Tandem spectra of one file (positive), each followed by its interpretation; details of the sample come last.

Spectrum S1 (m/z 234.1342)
[86.0608,1.000] [C4H8NO+]
[104.0713,0.350] [C4H10NO2+]
[234.1345,0.329] [C10H20NO5+ precursor]
[87.0449,0.183] [C4H7O2+]
[130.0505,0.151] [C5H8NO3+]
[58.0661,0.139]
[217.1012,0.105]
[216.1247,0.084] [C10H18NO4+]
[69.0344,0.080] [C4H5O+]
[108.0451,0.072]
[157.0656,0.072]
[198.1135,0.071] [C10H16NO3+]
[175.0741,0.070]
[189.0894,0.067]
ID: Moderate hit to Hopantenic acid, CC(C)(CO)C(O)C(=O)NCCCC(=O)O; C10H19NO5 as [M+H]+. The formula is firmer than the structure. Eluted at 107 s.

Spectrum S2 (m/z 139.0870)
[139.0871,1.000] [C7H11N2O+ precursor]
[122.0607,0.192] [C7H8NO+]
[69.0344,0.121] [C4H5O+]
[94.0659,0.119] [C6H8N+]
[112.0763,0.111] [C6H10NO+]
[70.0660,0.098] [C4H8N+]
[121.0767,0.096] [C7H9N2+]
[71.0500,0.088] [C4H7O+]
[116.9728,0.061]
[121.0403,0.059]
[80.0503,0.051] [C5H6N+]
[72.0453,0.048] [C3H6NO+]
[98.0609,0.046] [C5H8NO+]
[109.0769,0.044] [C6H9N2+]
ID: Composition C7H11N2O+; not identified further. Eluted at 110 s.

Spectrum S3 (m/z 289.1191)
[289.1192,1.000] [C15H17N2O4+ precursor]
[243.1136,0.977] [C14H15N2O2+]
[242.0819,0.208] [C14H12NO3+]
[244.1178,0.201]
[271.1082,0.155] [C15H15N2O3+]
[107.0496,0.085] [C7H7O+]
[214.0874,0.071] [C13H12NO2+]
[272.1497,0.064]
[86.0972,0.064] [C5H12N+]
[184.0974,0.053] [C9H14NO3+]
[243.9677,0.045]
[70.0659,0.044] [C4H8N+]
[112.0762,0.044] [C6H10NO+]
[127.0394,0.040] [C6H7O3+]
ID: C15H17N2O4+; most likely C15H16N2O4 as [M+H]+. No structure assigned. Eluted at 116 s.

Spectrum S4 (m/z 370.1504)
[370.1514,1.000] [C17H24NO8+ precursor]
[70.0660,0.671] [C4H8N+]
[352.1421,0.134] [C17H22NO7+]
[212.0923,0.073] [C10H14NO4+]
[96.0817,0.071] [C6H10N+]
[203.1186,0.063]
[142.0867,0.056] [C7H12NO2+]
[230.1029,0.048] [C10H16NO5+]
[140.0346,0.044] [C6H6NO3+]
[182.0816,0.043] [C9H12NO3+]
[353.1795,0.042]
[335.1620,0.040]
[176.0928,0.034] [C7H14NO4+]
[101.0239,0.029] [C4H5O3+]
ID: Best formula C17H23NO8 as [M+H]+; not identified further. Eluted at 107 s.

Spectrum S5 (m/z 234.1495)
[107.0498,1.000] [C7H7O+]
[70.0660,0.583] [C4H8N+]
[128.1076,0.416] [C7H14NO+]
[90.0558,0.234] [C3H8NO2+]
[129.1028,0.188]
[217.1000,0.176]
[234.1510,0.143] [C14H20NO2+ precursor]
[175.0755,0.099] [C11H11O2+]
[189.0899,0.091]
[108.0530,0.075]
[176.1077,0.072] [C11H14NO+]
[81.0343,0.068] [C5H5O+]
[86.0609,0.059] [C4H8NO+]
[157.0657,0.058] [C11H9O+]
ID: Composition C14H20NO2+; not identified further. Eluted at 115 s.

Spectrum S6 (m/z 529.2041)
[229.0980,1.000] [C13H13N2O2+]
[511.1942,0.692] [C23H31N2O11+]
[349.1403,0.631] [C17H21N2O6+]
[85.0292,0.419] [C4H5O2+]
[86.0972,0.414] [C5H12N+]
[512.1967,0.303]
[144.0811,0.292] [C10H10N+]
[146.0610,0.289] [C9H8NO+]
[70.0661,0.275] [C4H8N+]
[188.0715,0.267] [C11H10NO2+]
[130.0659,0.259] [C9H8N+]
[156.0809,0.248] [C11H10N+]
[529.2021,0.221] [C23H33N2O12+ precursor]
[127.0393,0.166] [C6H7O3+]
ID: C23H33N2O12+; most likely C23H32N2O12 as [M+H]+. No structure assigned. Eluted at 99 s.

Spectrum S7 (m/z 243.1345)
[86.0972,1.000] [C5H12N+]
[84.0452,0.818] [C4H6NO+]
[132.1025,0.543] [C6H14NO2+]
[197.1292,0.401] [C10H17N2O2+]
[243.1358,0.159] [C11H19N2O4+ precursor]
[155.0708,0.078]
[181.0501,0.064]
[198.1327,0.063]
[140.0471,0.061]
[133.1058,0.059]
[87.1005,0.059]
[225.1234,0.050]
[226.1082,0.045]
[85.0484,0.040]
ID: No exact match. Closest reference: Pyroglutamylvaline, CC(C)C(NC(=O)C1CCC(=O)N1)C(=O)O ([M+H]+ 229.1183), shifted by +14.0157 (+CH2). Formula C11H18N2O4, [M+H]+. The formula is firmer than the structure. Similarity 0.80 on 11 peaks. Eluted at 103 s.

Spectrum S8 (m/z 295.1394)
[85.0292,1.000] [C4H5O2+]
[127.0396,0.747] [C6H7O3+]
[166.0869,0.690]
[205.0715,0.537] [C8H13O6+]
[109.0291,0.375] [C6H5O2+]
[69.0344,0.371] [C4H5O+]
[150.0919,0.364]
[187.0608,0.292]
[235.1448,0.284]
[81.0344,0.267] [C5H5O+]
[168.1023,0.228]
[184.0203,0.191]
[137.0601,0.182] [C8H9O2+]
[88.0766,0.169]
ID: C12H23O8+; most likely C12H22O8 as [M+H]+. No structure assigned. Eluted at 111 s.
Candidates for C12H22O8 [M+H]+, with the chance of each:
- CC(=O)OCC1OC(OC(C)C(C)O)C(O)C(O)C1O (in silico) 11%
- none of these 89%

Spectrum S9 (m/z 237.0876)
[134.0606,1.000] [C8H8NO+]
[177.0664,0.966] [C9H9N2O2+]
[113.0240,0.684] [C5H5O3+]
[108.0451,0.591] [C6H6NO+]
[120.0451,0.560] [C7H6NO+]
[180.0661,0.458] [C9H10NO3+]
[209.0924,0.421] [C10H13N2O3+]
[135.0556,0.415] [C7H7N2O+]
[85.0292,0.414] [C4H5O2+]
[106.0658,0.382] [C7H8N+]
[192.0661,0.340] [C10H10NO3+]
[80.0502,0.294] [C5H6N+]
[178.0868,0.255] [C10H12NO2+]
[70.0296,0.247] [C3H4NO+]
ID: Ion formula probably C11H13N2O4+. Eluted at 115 s.

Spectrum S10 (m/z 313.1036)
[139.0508,1.000] [C6H7N2O2+]
[140.0349,0.501] [C6H6NO3+]
[134.0969,0.368] [C9H12N+]
[70.0660,0.310] [C4H8N+]
[116.0714,0.223] [C5H10NO2+]
[72.0816,0.173] [C4H10N+]
[115.0397,0.162] [C5H7O3+]
[107.0498,0.151] [C7H7O+]
[97.0290,0.151] [C5H5O2+]
[295.1662,0.132]
[140.0539,0.131]
[313.1012,0.113] [C13H17N2O7+ precursor]
[137.0601,0.059] [C8H9O2+]
[214.1284,0.055]
ID: C13H17N2O7+; most likely C13H16N2O7 as [M+H]+. No structure assigned. Eluted at 105 s.

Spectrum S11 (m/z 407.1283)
[195.0440,1.000] [C5H11N2O4S+]
[107.0498,0.890] [C7H7O+]
[130.0504,0.738] [C5H8NO3+]
[178.0175,0.362] [C5H8NO4S+]
[301.0863,0.349] [C12H17N2O5S+]
[177.0336,0.252]
[92.0172,0.237] [C2H6NOS+]
[112.0399,0.129] [C5H6NO2+]
[70.0659,0.124] [C4H8N+]
[213.1247,0.078] [C10H17N2O3+]
[145.0615,0.069] [C5H9N2O3+]
[302.0890,0.067]
[98.0606,0.059] [C5H8NO+]
[196.0475,0.056]
ID: C19H23N2O6S+; most likely C19H22N2O6S as [M+H]+. No structure assigned. Likely class: Carboxylic acids and derivatives. Eluted at 108 s.

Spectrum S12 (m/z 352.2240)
[352.2242,1.000] [C18H30N3O4+ precursor]
[72.0816,0.848] [C4H10N+]
[264.1237,0.502] [C14H18NO4+]
[101.0240,0.212] [C4H5O3+]
[335.1972,0.206]
[85.0292,0.137] [C4H5O2+]
[265.1273,0.131]
[246.1138,0.105]
[281.1494,0.097]
[86.0608,0.095] [C4H8NO+]
[120.0814,0.092] [C8H10N+]
[129.1393,0.091] [C7H17N2+]
[91.0549,0.086] [C7H7+]
[112.1127,0.071] [C7H14N+]
ID: C18H30N3O4+; most likely C18H29N3O4 as [M+H]+. No structure assigned. Eluted at 103 s.

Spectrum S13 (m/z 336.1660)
[318.1561,1.000] [C14H24NO7+]
[300.1450,0.520] [C14H22NO6+]
[125.0477,0.465] [C6H7NO2+•]
[336.1622,0.378]
[272.1500,0.376] [C13H22NO5+]
[70.0660,0.373] [C4H8N+]
[194.1181,0.316] [C11H16NO2+]
[86.0972,0.281] [C5H12N+]
[240.1236,0.174] [C12H18NO4+]
[107.0499,0.169] [C7H7O+]
[123.0446,0.165] [C7H7O2+]
[319.1624,0.161]
[84.0816,0.131] [C5H10N+]
[212.1290,0.128] [C11H18NO3+]
ID: C14H26NO8+; most likely C14H25NO8 as [M+H]+. No structure assigned. Eluted at 101 s.

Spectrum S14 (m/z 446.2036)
[266.1395,1.000] [C14H20NO4+]
[428.1931,0.695] [C20H30NO9+]
[105.0706,0.657] [C8H9+]
[446.2047,0.417] [C20H32NO10+ precursor]
[134.0970,0.323] [C9H12N+]
[85.0292,0.251] [C4H5O2+]
[429.1962,0.200]
[267.1430,0.178]
[248.1291,0.173] [C14H18NO3+]
[127.0397,0.120] [C6H7O3+]
[69.0344,0.100] [C4H5O+]
[72.0816,0.093] [C4H10N+]
[129.1029,0.083]
[86.0973,0.069] [C5H12N+]
ID: Composition C20H32NO10+; not identified further. Likely class: Organooxygen compounds. Eluted at 102 s.

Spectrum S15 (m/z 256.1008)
[107.0498,1.000] [C7H7O+]
[150.0588,0.663] [C5H12NO2S+]
[104.0535,0.289] [C4H10NS+]
[133.0324,0.255] [C5H9O2S+]
[56.0505,0.098] [C3H6N+]
[108.0531,0.093]
[151.0625,0.063]
[102.0557,0.045] [C4H8NO2+]
[114.0557,0.044] [C5H8NO2+]
[61.0116,0.042] [C2H5S+]
[238.1079,0.033]
[70.0660,0.029]
[122.0607,0.025]
[124.0764,0.025]
ID: C12H18NO3S+; most likely C12H17NO3S as [M+H]+. No structure assigned. Likely class: Carboxylic acids and derivatives. Eluted at 104 s.
Candidates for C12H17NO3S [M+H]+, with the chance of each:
- CSCCC(NCc1ccccc1O)C(=O)O 30%
- CSCCC(NCc1ccc(O)cc1)C(=O)O 4%
- none of these 66%

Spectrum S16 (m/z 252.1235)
[136.1125,1.000] [C9H14N+]
[252.1236,0.846] [C13H18NO4+ precursor]
[112.0763,0.808] [C6H10NO+]
[87.0448,0.650] [C4H7O2+]
[80.0503,0.537] [C5H6N+]
[234.1138,0.482] [C13H16NO3+]
[148.0761,0.454] [C9H10NO+]
[98.9850,0.430]
[84.0816,0.429] [C5H10N+]
[114.1284,0.401]
[181.1704,0.372]
[216.1028,0.311] [C13H14NO2+]
[225.1605,0.311]
[81.0708,0.309] [C6H9+]
ID: C13H18NO4+; most likely C13H17NO4 as [M+H]+. No structure assigned. Eluted at 97 s.

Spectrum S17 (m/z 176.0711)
[176.0710,1.000] [C10H10NO2+ precursor]
[148.0762,0.566] [C9H10NO+]
[158.0968,0.197]
[131.0498,0.182] [C9H7O+]
[119.0736,0.165] [C8H9N+•]
[158.0606,0.146] [C10H8NO+]
[159.0917,0.132]
[149.0234,0.111]
[80.0503,0.102] [C5H6N+]
[120.0451,0.100] [C7H6NO+]
[130.0656,0.098] [C9H8N+]
[158.0817,0.088]
[81.0343,0.087] [C5H5O+]
[149.0814,0.073]
ID: Composition C10H10NO2+; not identified further. Eluted at 100 s.

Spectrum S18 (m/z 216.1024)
[121.0654,1.000] [C8H9O+]
[96.0452,0.254] [C5H6NO+]
[216.1029,0.168] [C13H14NO2+ precursor]
[122.0688,0.116]
[93.0707,0.066] [C7H9+]
[103.0550,0.035]
[107.0499,0.034]
[91.0550,0.031]
[110.0608,0.030]
[156.0663,0.022]
[81.0343,0.021]
[155.0709,0.016]
[97.0485,0.016]
[173.0819,0.015]
ID: Composition C13H14NO2+; not identified further. Eluted at 108 s.

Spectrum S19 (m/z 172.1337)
[84.0816,1.000] [C5H10N+]
[172.1338,0.407] [C9H18NO2+ precursor]
[126.0556,0.143]
[126.0919,0.092] [C7H12NO+]
[86.0972,0.082] [C5H12N+]
[85.0849,0.077]
[70.0660,0.074] [C4H8N+]
[154.0867,0.058]
[98.0607,0.055] [C5H8NO+]
[95.0611,0.046]
[112.0765,0.037]
[89.0718,0.036]
[85.0293,0.034]
[81.0343,0.033]
ID: C9H18NO2+; most likely C9H17NO2 as [M+H]+. No structure assigned. Eluted at 100 s.

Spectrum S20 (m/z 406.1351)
[123.0447,1.000] [C7H7O2+]
[70.0660,0.368]
[127.0393,0.179] [C6H7O3+]
[85.0291,0.171] [C4H5O2+]
[213.1240,0.161]
[137.0598,0.144] [C8H9O2+]
[124.0481,0.141]
[107.0498,0.137] [C7H7O+]
[120.0815,0.129]
[84.0815,0.113]
[72.0816,0.107]
[97.0289,0.105] [C5H5O2+]
[81.0341,0.064] [C5H5O+]
[98.0607,0.063]
ID: Composition C16H24NO11+; not identified further. Likely class: Organooxygen compounds. Eluted at 102 s.

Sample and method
Organism or sample type: Cyrtopodium glutiniferum
Acquired on: Q Exactive Plus
Preparation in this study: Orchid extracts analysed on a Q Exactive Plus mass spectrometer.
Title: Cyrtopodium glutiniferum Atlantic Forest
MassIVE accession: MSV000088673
